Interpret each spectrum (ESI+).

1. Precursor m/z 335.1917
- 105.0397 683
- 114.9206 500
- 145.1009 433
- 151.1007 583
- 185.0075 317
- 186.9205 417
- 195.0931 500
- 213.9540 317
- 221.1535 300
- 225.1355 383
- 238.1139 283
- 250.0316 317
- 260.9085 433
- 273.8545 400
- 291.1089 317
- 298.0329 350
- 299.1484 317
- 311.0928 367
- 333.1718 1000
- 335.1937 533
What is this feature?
No annotation. Observed at 4.8 min.

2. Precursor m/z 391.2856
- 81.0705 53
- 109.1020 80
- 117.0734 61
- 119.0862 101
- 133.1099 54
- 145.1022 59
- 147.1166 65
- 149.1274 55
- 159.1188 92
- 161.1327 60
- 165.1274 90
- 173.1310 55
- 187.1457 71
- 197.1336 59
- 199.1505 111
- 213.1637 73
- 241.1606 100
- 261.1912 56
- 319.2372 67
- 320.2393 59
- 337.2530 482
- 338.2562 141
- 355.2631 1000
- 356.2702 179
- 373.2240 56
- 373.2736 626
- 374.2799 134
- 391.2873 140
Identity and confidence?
Formula C24H38O4, ion [M+H]+. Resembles 3a,7k-chenodeoxy-cholic-acid (CC(CCC(=O)O)C1CCC2C3C(=O)CC4CC(O)CCC4(C)C3CCC12C) but not peak for peak; possibly an isomer. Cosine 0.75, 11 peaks. Observed at 4.9 min.
Peak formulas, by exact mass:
391.2873 C24H39O4+ (precursor)
373.2736 C24H37O3+ (H2O lost)
356.2702 C24H36O2+•
355.2631 C24H35O2+ (2 H2O lost)
337.2530 C24H33O+ (3 H2O lost)
213.1637 C16H21+
165.1274 C11H17O+

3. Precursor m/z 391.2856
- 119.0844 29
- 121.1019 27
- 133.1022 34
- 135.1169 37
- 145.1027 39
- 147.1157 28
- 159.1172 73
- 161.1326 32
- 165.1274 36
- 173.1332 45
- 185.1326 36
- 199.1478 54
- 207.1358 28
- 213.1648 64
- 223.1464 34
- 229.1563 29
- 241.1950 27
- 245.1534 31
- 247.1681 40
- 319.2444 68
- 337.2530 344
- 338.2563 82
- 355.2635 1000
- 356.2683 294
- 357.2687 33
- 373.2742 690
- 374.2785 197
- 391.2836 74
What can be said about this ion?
Ion formula C24H39O4+; adduct and structure open. Likely class: Steroids and steroid derivatives. Possibly formed in the source. Observed at 4.9 min.
Peak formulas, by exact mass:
391.2836 C24H39O4+ (precursor)
373.2742 C24H37O3+ (H2O lost)
355.2635 C24H35O2+ (2 H2O lost)
337.2530 C24H33O+ (3 H2O lost)
213.1648 C16H21+
199.1478 C15H19+
173.1332 C13H17+
159.1172 C12H15+

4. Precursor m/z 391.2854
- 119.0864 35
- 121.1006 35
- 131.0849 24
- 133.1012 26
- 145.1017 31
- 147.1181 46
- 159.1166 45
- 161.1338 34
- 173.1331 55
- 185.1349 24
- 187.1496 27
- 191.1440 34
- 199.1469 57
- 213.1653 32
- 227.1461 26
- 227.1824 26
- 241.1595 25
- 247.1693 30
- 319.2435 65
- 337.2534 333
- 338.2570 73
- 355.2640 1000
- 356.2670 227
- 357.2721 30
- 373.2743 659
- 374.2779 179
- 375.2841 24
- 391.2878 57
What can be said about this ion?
Ion formula C24H39O4+; adduct and structure open. Likely class: Steroids and steroid derivatives. Possibly formed in the source. Observed at 4.9 min.
Peak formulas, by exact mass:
391.2878 C24H39O4+ (precursor)
373.2743 C24H37O3+ (H2O lost)
355.2640 C24H35O2+ (2 H2O lost)
337.2534 C24H33O+ (3 H2O lost)
319.2435 C24H31+ (H8O4 lost)
173.1331 C13H17+
159.1166 C12H15+

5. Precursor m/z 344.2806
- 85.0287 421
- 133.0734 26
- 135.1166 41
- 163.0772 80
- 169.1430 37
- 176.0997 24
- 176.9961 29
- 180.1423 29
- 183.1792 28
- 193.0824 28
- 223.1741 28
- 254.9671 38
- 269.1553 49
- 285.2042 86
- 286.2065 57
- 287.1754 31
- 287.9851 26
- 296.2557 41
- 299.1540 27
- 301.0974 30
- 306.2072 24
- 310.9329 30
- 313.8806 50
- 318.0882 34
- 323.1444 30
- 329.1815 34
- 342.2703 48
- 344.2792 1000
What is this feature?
Ion formula C19H38NO4+; adduct and structure open. Observed at 4.9 min.
Peak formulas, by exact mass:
344.2792 C19H38NO4+ (precursor)
135.1166 C10H15+
85.0287 C4H5O2+

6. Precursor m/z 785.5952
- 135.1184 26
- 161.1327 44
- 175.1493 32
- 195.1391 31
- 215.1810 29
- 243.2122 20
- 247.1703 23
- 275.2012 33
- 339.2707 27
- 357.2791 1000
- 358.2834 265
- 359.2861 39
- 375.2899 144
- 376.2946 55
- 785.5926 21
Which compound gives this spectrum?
Ion formula C48H81O8+; adduct and structure open. Likely class: Steroids and steroid derivatives. Observed at 5.2 min.
Peak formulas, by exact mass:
785.5926 C48H81O8+ (precursor)
375.2899 C24H39O3+
357.2791 C24H37O2+
161.1327 C12H17+

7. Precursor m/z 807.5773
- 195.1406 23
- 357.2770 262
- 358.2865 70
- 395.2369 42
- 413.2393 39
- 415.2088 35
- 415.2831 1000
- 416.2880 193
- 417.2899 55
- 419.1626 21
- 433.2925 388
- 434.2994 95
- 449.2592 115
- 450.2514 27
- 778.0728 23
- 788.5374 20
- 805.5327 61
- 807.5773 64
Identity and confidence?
Ion formula C48H80NaO8+; adduct and structure open. Likely class: Steroids and steroid derivatives. Observed at 5.2 min.
Peak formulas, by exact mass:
807.5773 C48H80NaO8+ (precursor)
433.2925 C24H42NaO5+
357.2770 C22H38NaO2+

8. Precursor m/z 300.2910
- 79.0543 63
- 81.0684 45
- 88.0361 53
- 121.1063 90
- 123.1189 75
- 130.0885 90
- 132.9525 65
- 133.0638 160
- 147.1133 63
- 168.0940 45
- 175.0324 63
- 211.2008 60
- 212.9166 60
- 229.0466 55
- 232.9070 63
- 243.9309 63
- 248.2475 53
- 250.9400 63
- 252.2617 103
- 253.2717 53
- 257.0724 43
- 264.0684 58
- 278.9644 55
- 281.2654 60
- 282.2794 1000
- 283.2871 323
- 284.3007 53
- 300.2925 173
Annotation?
Ion formula C18H38NO2+; adduct and structure open. Observed at 5.4 min.
Peak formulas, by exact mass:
300.2925 C18H38NO2+ (precursor)
282.2794 C18H36NO+ (H2O lost)
79.0543 C6H7+
Candidates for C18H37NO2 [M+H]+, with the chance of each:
3-dehydro-sphinganine, CCCCCCCCCCCCCCCC(=O)C(N)CO (0.07)
something else (0.93)

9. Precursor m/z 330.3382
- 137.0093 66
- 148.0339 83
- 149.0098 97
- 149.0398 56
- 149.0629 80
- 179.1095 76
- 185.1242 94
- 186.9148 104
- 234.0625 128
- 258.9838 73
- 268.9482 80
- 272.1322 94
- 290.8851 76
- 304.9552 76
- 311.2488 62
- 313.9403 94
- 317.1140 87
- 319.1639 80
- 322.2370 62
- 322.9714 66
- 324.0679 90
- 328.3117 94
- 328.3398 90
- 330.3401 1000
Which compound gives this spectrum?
No annotation. Observed at 5.8 min.

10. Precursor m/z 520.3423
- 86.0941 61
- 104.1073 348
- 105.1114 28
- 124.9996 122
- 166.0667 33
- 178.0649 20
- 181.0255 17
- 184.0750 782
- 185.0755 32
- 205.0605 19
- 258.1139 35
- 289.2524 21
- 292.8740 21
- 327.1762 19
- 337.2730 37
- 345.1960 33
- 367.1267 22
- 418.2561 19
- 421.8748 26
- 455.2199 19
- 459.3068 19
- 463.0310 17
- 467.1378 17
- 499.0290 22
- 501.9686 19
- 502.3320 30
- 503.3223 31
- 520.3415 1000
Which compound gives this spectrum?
lysophosphatidylcholine; LPC 18:2; C26H50NO7P; [M+H]+. Double-bond position and branching are not determined. Observed at 5.8 min.
Peak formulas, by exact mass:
520.3415 C26H51NO7P+ (precursor)
337.2730 C21H37O3+
258.1139 C15H16NO3+
124.9996 C2H6O4P+
104.1073 C5H14NO+

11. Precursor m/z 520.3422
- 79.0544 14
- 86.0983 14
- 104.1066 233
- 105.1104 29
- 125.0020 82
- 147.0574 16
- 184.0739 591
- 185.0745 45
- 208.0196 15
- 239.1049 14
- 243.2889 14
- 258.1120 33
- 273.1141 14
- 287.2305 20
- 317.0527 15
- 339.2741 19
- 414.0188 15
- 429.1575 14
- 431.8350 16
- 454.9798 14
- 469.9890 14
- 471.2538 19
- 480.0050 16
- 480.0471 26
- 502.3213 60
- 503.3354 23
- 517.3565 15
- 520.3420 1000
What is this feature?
Lipid: LPC 18:2 (C26H50NO7P, [M+H]+). Observed at 5.9 min.
Peak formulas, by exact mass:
520.3420 C26H51NO7P+ (precursor)
258.1120 C15H16NO3+
184.0739 C5H15NO4P+
104.1066 C5H14NO+

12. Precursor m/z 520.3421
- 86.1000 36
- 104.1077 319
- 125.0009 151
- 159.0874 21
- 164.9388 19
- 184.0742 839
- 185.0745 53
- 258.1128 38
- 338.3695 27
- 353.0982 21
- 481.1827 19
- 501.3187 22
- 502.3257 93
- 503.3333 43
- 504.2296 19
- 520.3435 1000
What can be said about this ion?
LPC 18:2, C26H50NO7P, [M+H]+; lysophosphatidylcholine by its class-specific fragments. The chain is known only by its carbons and double bonds. Observed at 5.9 min.
Peak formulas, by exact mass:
520.3435 C26H51NO7P+ (precursor)
258.1128 C15H16NO3+
184.0742 C5H15NO4P+
125.0009 C2H6O4P+
104.1077 C5H14NO+

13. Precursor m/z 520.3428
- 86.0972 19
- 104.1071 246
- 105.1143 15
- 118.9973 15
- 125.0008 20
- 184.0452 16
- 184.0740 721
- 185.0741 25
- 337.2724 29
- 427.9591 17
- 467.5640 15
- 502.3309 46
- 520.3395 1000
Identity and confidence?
[M+H]+ of LPC 18:2, C26H50NO7P (rule-based lipid annotation). Observed at 5.9 min.
Peak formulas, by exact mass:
520.3395 C26H51NO7P+ (precursor)
502.3309 C26H49NO6P+ (H2O lost)
184.0740 C5H15NO4P+
104.1071 C5H14NO+

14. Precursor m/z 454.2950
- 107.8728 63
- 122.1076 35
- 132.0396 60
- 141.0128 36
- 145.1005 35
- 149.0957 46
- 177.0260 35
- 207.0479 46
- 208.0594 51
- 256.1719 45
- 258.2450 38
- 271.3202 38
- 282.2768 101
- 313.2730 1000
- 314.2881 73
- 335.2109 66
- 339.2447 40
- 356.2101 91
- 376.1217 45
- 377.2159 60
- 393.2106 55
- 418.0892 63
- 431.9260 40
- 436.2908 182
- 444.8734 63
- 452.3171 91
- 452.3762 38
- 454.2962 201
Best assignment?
lysophosphatidylethanolamine; LPE 16:0; C21H44NO7P; [M+H]+. Observed at 5.9 min.
Peak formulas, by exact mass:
454.2962 C21H45NO7P+ (precursor)
313.2730 C19H37O3+
149.0957 C10H13O+

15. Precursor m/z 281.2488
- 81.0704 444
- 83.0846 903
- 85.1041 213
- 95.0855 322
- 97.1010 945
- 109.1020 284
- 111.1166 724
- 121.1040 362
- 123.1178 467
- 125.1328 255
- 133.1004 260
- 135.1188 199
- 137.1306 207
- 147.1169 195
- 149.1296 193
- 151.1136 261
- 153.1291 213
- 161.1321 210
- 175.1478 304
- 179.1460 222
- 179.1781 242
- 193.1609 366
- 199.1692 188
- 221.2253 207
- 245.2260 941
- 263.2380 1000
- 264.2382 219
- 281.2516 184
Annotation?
Ion formula C18H33O2+; adduct and structure open. Observed at 5.9 min.
Peak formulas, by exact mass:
263.2380 C18H31O+ (H2O lost)
245.2260 C18H29+ (2 H2O lost)
199.1692 C12H23O2+ (C6H10 lost)
147.1169 C11H15+
125.1328 C9H17+
123.1178 C9H15+
111.1166 C8H15+
109.1020 C8H13+
97.1010 C7H13+
95.0855 C7H11+
81.0704 C6H9+

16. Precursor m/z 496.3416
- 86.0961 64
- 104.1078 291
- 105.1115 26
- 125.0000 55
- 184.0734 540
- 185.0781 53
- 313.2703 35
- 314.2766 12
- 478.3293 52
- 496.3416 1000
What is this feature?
Fragments are those of a lysophosphatidylcholine. Mass fits LPC 16:0, C24H50NO7P, as [M+H]+. Observed at 6.1 min.
Peak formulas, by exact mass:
496.3416 C24H51NO7P+ (precursor)
478.3293 C24H49NO6P+ (H2O lost)
184.0734 C5H15NO4P+
125.0000 C2H6O4P+
104.1078 C5H14NO+
86.0961 C5H12N+

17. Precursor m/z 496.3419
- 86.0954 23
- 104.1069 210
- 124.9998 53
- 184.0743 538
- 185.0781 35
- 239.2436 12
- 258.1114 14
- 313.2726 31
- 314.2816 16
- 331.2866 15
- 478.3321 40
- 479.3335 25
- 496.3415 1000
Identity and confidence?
LPC 16:0, C24H50NO7P, [M+H]+; lysophosphatidylcholine by its class-specific fragments. Observed at 6.1 min.
Peak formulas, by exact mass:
496.3415 C24H51NO7P+ (precursor)
478.3321 C24H49NO6P+ (H2O lost)
184.0743 C5H15NO4P+
124.9998 C2H6O4P+
104.1069 C5H14NO+

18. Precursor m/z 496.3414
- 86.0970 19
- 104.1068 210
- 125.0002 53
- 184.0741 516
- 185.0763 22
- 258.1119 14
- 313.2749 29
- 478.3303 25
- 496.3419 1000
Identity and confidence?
Fragments are those of a lysophosphatidylcholine. Mass fits LPC 16:0, C24H50NO7P, as [M+H]+. Observed at 6.1 min.
Peak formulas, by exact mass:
496.3419 C24H51NO7P+ (precursor)
478.3303 C24H49NO6P+ (H2O lost)
313.2749 C19H37O3+
184.0741 C5H15NO4P+
125.0002 C2H6O4P+
104.1068 C5H14NO+

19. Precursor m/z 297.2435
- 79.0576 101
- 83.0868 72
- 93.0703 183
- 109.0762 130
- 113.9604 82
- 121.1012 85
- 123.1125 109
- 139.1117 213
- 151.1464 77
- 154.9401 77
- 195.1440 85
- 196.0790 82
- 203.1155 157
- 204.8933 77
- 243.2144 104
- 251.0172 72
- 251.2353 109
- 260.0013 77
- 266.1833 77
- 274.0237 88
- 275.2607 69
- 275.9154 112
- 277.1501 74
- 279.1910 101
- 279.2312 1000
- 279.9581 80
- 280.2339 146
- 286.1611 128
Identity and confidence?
Ion formula C18H33O3+; adduct and structure open. Likely class: Fatty Acyls. Observed at 6.2 min.
Peak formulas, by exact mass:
279.2312 C18H31O2+ (H2O lost)
139.1117 C9H15O+
121.1012 C9H13+
93.0703 C7H9+

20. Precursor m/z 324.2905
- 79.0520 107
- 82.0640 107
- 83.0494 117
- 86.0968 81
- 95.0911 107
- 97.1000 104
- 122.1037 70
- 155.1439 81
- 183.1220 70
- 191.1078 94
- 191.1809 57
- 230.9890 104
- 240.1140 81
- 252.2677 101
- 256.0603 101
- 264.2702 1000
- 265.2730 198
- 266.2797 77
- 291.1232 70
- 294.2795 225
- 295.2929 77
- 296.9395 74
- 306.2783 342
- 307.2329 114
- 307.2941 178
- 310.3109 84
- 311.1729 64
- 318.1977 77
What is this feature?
Ion formula C20H38NO2+; adduct and structure open. Observed at 6.2 min.
Peak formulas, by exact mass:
306.2783 C20H36NO+ (H2O lost)
294.2795 C19H36NO+ (CH2O lost)
264.2702 C18H34N+ (C2H4O2 lost)
155.1439 C10H19O+
86.0968 C5H12N+
83.0494 C5H7O+

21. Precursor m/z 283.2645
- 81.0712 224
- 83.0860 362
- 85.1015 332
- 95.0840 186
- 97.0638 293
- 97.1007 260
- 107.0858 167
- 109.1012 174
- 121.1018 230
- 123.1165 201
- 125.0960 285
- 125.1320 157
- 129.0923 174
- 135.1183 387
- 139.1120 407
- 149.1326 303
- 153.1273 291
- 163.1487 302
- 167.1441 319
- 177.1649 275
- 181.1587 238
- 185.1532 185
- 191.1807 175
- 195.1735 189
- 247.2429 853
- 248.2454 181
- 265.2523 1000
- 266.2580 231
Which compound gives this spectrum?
Ion formula C18H35O2+; adduct and structure open. Observed at 6.3 min.
Peak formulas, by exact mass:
265.2523 C18H33O+ (H2O lost)
247.2429 C18H31+ (2 H2O lost)
185.1532 C11H21O2+ (C7H14 lost)
181.1587 C12H21O+
167.1441 C11H19O+
153.1273 C10H17O+
149.1326 C11H17+
139.1120 C9H15O+
125.1320 C9H17+
125.0960 C8H13O+
123.1165 C9H15+
121.1018 C9H13+
109.1012 C8H13+
107.0858 C8H11+
97.1007 C7H13+
85.1015 C6H13+
83.0860 C6H11+

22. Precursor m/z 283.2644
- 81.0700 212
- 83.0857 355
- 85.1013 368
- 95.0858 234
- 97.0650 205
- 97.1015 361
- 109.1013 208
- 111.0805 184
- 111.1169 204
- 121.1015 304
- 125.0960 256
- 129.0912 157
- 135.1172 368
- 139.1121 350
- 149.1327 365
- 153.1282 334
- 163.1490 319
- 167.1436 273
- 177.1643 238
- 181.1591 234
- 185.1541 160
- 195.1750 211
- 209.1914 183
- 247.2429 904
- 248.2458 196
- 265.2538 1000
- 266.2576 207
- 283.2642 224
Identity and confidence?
Ion formula C18H35O2+; adduct and structure open. Observed at 6.3 min.
Peak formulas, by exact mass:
283.2642 C18H35O2+ (precursor)
265.2538 C18H33O+ (H2O lost)
247.2429 C18H31+ (2 H2O lost)
195.1750 C13H23O+ (C5H12O lost)
185.1541 C11H21O2+ (C7H14 lost)
181.1591 C12H21O+
167.1436 C11H19O+
153.1282 C10H17O+
149.1327 C11H17+
139.1121 C9H15O+
135.1172 C10H15+
129.0912 C7H13O2+
125.0960 C8H13O+
121.1015 C9H13+
111.1169 C8H15+
111.0805 C7H11O+
109.1013 C8H13+
97.1015 C7H13+
97.0650 C6H9O+
95.0858 C7H11+
85.1013 C6H13+
83.0857 C6H11+
81.0700 C6H9+

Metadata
Source: Homo sapiens
Acquired on: impact
Material: feces
Extract: ethanol-water (9:1)
Method: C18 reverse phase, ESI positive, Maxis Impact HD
Time: day 6
Clinical group: healthy
Project: Malawi Legume Study
Tags: Stool, metabolomics
